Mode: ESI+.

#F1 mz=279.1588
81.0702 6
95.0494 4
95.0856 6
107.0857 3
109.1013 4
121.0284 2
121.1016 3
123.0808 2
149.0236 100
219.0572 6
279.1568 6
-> Fragments: 149.0236 C8H5O3+, 123.0808 C8H11O+, 121.1016 C9H13+, 109.1013 C8H13+, 95.0856 C7H11+, 81.0702 C6H9+. Tentative: Dibutyl phthalate (C16H22O4, [M+H]+), CCCCOC(=O)c1ccccc1C(=O)OCCCC, or a close isomer. Compound class: Benzenoids > Benzene and substituted derivatives. Retention 766 s.

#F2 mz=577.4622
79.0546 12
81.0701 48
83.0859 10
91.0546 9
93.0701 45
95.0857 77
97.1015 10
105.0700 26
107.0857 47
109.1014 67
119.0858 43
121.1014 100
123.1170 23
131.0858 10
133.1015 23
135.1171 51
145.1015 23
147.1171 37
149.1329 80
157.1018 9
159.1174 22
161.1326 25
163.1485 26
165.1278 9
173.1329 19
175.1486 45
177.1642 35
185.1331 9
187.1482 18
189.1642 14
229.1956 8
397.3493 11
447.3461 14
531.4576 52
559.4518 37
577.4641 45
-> Fragments: 149.1329 C11H17+, 121.1014 C9H13+, 95.0857 C7H11+. Ion formula probably C39H61O3+. Retention 791 s.

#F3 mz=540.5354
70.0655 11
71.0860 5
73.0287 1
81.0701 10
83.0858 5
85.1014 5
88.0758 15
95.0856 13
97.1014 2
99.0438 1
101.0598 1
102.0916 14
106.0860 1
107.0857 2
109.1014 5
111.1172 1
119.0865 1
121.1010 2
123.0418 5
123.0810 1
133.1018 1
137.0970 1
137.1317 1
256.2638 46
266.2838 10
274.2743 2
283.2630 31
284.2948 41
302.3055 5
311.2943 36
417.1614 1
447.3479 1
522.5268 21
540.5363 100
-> The ion is C34H70NO3+. Retention 800 s.

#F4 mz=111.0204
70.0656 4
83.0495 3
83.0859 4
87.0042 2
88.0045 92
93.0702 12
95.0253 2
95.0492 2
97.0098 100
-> Unassigned. Retention 867 s.

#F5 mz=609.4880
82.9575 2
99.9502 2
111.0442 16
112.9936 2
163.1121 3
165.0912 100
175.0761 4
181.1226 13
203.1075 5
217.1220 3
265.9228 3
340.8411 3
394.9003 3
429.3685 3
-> The ion is C40H65O4+. Retention 915 s.

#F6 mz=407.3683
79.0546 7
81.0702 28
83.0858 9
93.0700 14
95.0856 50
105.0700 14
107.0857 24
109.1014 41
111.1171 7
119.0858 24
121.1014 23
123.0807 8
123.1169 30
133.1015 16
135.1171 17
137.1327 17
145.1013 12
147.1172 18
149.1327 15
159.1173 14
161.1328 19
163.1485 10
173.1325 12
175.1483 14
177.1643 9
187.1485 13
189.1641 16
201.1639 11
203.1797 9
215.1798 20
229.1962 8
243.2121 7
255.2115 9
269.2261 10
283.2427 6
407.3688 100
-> Assigned ions: 109.1014 C8H13+, 95.0856 C7H11+. The ion is C30H47+. Retention 795 s.

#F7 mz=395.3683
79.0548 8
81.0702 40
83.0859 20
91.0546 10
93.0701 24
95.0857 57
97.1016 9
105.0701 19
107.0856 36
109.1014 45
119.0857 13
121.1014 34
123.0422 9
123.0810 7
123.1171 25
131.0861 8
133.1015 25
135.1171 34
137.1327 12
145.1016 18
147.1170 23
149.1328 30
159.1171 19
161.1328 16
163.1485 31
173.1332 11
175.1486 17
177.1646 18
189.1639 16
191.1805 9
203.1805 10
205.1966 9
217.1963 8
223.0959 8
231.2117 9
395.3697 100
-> The ion is C29H47+. Likely class: Steroids and steroid derivatives. Retention 793 s.

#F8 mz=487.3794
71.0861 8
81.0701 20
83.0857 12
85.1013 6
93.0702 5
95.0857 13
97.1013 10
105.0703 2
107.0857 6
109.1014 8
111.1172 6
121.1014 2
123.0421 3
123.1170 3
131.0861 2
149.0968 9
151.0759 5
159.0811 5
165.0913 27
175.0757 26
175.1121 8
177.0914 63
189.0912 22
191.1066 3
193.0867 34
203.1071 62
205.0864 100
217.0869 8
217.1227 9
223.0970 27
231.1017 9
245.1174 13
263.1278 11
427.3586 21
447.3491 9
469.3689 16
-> The ion is C31H51O4+. Likely class: Prenol lipids. Retention 804 s.

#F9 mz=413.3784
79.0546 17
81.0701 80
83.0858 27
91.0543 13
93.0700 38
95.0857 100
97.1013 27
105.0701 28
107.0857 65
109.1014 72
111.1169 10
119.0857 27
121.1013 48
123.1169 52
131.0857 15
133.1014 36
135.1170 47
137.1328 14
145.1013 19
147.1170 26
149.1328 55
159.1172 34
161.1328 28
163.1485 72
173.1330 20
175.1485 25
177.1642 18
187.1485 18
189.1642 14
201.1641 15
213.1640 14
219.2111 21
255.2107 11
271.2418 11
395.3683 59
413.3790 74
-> Fragment formulas: 163.1485 C12H19+, 109.1014 C8H13+, 95.0857 C7H11+, 81.0701 C6H9+. C29H49O+; most likely C29H48O as [M+H]+. No structure assigned. Retention 800 s.

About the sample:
Acquired on: Q Exactive
This injection: run type: blank; method: Scherzo column, positive ESI, Q Exactive
Title: Tomato Endophyte Positive Mode
